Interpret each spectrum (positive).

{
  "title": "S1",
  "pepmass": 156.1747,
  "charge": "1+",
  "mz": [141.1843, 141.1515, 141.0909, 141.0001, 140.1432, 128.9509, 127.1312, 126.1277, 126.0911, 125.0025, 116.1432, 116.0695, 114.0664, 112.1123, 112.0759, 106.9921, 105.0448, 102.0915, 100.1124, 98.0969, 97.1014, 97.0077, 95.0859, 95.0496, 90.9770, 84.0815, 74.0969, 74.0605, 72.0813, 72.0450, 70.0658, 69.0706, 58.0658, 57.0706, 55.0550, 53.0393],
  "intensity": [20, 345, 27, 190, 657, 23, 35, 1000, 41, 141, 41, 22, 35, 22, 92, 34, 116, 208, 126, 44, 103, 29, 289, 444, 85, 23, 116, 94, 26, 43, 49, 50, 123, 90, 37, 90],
  "ion": ["", "", "", "", "C9H18N+ (loss of CH4)", "", "", "C8H16N+ (loss of C2H6)", "", "", "C7H18N+ (loss of C3H4)", "", "", "", "", "", "", "", "C6H14N+ (loss of C4H8)", "C6H12N+ (loss of C4H10)", "C7H13+ (loss of C3H9N)", "", "", "", "", "", "C4H12N+ (loss of C6H10)", "", "", "", "C4H8N+ (loss of C6H14)", "C5H9+ (loss of C5H13N)", "C3H8N+ (loss of C7H14)", "C4H9+ (loss of C6H13N)", "", "C4H5+"]
}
Composition C10H22N+; not identified further. (p = 0.98). tR 14.4 min.

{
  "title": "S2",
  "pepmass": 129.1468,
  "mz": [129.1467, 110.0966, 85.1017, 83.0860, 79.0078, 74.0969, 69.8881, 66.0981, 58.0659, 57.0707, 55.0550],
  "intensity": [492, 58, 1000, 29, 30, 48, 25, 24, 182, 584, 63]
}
No annotation. tR 14.4 min.

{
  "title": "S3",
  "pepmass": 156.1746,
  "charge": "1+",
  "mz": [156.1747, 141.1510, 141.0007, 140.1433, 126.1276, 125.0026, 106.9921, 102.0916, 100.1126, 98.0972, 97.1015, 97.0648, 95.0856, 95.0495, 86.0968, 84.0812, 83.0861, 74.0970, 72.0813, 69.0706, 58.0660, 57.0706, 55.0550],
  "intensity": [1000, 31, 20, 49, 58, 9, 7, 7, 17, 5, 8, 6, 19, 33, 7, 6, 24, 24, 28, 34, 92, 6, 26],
  "ion": ["C10H22N+ precursor", "", "", "C9H18N+ (loss of CH4)", "C8H16N+ (loss of C2H6)", "", "", "", "C6H14N+ (loss of C4H8)", "C6H12N+ (loss of C4H10)", "C7H13+ (loss of C3H9N)", "", "", "", "C5H12N+ (loss of C5H10)", "C5H10N+ (loss of C5H12)", "C6H11+ (loss of C4H11N)", "C4H12N+ (loss of C6H10)", "C4H10N+ (loss of C6H12)", "C5H9+ (loss of C5H13N)", "C3H8N+ (loss of C7H14)", "C4H9+ (loss of C6H13N)", "C4H7+"]
}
Composition C10H22N+; not identified further. (p = 1.00). tR 14.4 min.
Possible structures for C10H22N [M]+ (probability): 1,1,4,4-tetramethylazepan-1-ium, CC1(C)CCC[N+](C)(C)CC1 (0.10); 1,1,2,2,3,3-hexamethylpyrrolidin-1-ium, CC1(C)CC[N+](C)(C)C1(C)C (0.04); something else (0.86)

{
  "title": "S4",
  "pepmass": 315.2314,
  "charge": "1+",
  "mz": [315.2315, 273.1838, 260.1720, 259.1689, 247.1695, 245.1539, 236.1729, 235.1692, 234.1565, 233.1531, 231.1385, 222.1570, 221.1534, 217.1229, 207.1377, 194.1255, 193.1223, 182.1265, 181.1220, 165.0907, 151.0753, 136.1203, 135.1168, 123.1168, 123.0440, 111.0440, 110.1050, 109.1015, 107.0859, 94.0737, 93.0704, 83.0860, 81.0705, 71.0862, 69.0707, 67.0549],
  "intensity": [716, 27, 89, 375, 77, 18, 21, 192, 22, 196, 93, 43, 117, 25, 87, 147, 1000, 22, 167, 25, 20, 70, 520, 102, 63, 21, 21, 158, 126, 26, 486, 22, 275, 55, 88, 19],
  "ion": ["C21H31O2+ precursor", "", "", "C17H23O2+ (loss of C4H8)", "C16H23O2+ (loss of C5H8)", "", "", "C15H23O2+ (loss of C6H8)", "", "C15H21O2+ (loss of C6H10)", "C15H19O2+ (loss of C6H12)", "", "C14H21O2+ (loss of C7H10)", "", "C13H19O2+", "", "C12H17O2+", "", "C11H17O2+", "", "", "", "C10H15+", "C9H15+", "C7H7O2+", "", "", "C8H13+", "C8H11+", "", "C7H9+", "", "C6H9+", "C5H11+", "C5H9+", ""]
}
Likely formula C21H30O2 ([M+H]+, ion C21H31O2+). (p = 0.95). tR 14.4 min.
Possible structures for C21H30O2 [M+H]+ (probability): delta9-Tetrahydrocannabinol, CCCCCc1cc(O)c2c(c1)OC(C)(C)C1CCC(C)=CC21 (0.21); Cannabidiol, C=C(C)C1CCC(C)=CC1c1c(O)cc(CCCCC)cc1O (0.19); Isotetrahydrocannabinol, C=C(C)C1CCC2(C)CC1c1c(O)cc(CCCCC)cc1O2 (0.04); C=C(C)C1CCC=C(C)C1c1c(O)cc(CCCCC)cc1O (0.04); CC=CC1CCC(C)=CC1c1c(O)cc(CCCCC)cc1O (0.04); something else (0.48)

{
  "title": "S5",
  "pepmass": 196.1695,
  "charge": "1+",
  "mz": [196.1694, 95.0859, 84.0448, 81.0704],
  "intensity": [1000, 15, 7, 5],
  "ion": ["C12H22NO+ precursor", "C7H11+", "C4H6NO+", "C6H9+"]
}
Composition C12H22NO+; not identified further. (p = 1.00). tR 14.4 min.

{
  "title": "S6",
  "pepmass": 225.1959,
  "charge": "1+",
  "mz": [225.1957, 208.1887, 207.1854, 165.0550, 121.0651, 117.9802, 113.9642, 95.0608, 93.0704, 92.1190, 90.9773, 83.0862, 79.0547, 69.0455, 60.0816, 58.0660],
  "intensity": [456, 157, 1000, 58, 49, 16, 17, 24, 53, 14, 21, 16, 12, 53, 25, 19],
  "ion": ["C13H25N2O+ precursor", "", "C13H23N2+ (loss of H2O)", "", "C8H9O+", "", "", "", "C7H9+", "", "", "", "", "C3H5N2+", "", ""]
}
Likely formula C13H24N2O ([M+H]+, ion C13H25N2O+). (p = 0.96). tR 14.4 min.
Possible structures for C13H24N2O [M+H]+ (probability): 1-(1H-imidazol-2-yl)decan-1-ol, CCCCCCCCCC(O)c1ncc[nH]1 (0.36); 1-(1H-imidazol-2-yl)decan-2-ol, CCCCCCCCC(O)Cc1ncc[nH]1 (0.12); CCCCCCCCCC(O)c1cnc[nH]1 (in silico) (0.04); something else (0.48)

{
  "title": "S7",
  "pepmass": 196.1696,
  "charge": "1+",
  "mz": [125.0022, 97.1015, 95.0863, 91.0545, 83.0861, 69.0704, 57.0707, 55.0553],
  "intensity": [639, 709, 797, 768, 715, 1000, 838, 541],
  "ion": ["", "C7H13+ (loss of C5H9NO)", "C7H11+", "C7H7+", "C6H11+", "C5H9+", "C4H9+", ""]
}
Composition C12H22NO+; not identified further. (p = 0.99). tR 14.4 min.

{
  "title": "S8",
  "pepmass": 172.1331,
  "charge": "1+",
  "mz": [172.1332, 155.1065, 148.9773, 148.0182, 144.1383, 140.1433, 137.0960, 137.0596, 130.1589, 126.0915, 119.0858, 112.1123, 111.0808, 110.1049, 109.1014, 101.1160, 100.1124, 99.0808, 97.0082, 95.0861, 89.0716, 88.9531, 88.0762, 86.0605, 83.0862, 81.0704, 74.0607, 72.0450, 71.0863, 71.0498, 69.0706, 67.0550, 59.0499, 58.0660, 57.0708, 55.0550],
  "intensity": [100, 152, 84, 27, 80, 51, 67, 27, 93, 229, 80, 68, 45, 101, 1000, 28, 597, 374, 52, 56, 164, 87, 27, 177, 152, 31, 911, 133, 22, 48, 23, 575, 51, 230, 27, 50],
  "ion": ["C9H18NO2+ precursor", "C9H15O2+ (loss of NH3)", "", "", "", "", "C9H13O+ (loss of H2O + NH3)", "", "", "", "C9H11+ (loss of 2 H2O + NH3)", "", "C7H11O+ (loss of C2H7NO)", "", "C8H13+ (loss of CH5NO2)", "", "", "C6H11O+ (loss of C3H7NO)", "", "C7H11+ (loss of C2H7NO2)", "", "", "", "", "C6H11+ (loss of C3H7NO2)", "", "", "", "", "C4H7O+", "", "C5H7+", "C3H7O+", "", "", "C4H7+"]
}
Composition C9H18NO2+; not identified further. (p = 1.00). tR 14.4 min.

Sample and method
Organism listed for the study: Water
Study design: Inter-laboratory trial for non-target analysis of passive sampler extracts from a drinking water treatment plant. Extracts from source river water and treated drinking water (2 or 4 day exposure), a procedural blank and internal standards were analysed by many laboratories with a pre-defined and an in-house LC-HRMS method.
Method: in-house method, reversed-phase LC-HRMS
Material: river water passive sampler extract
Keywords: Network
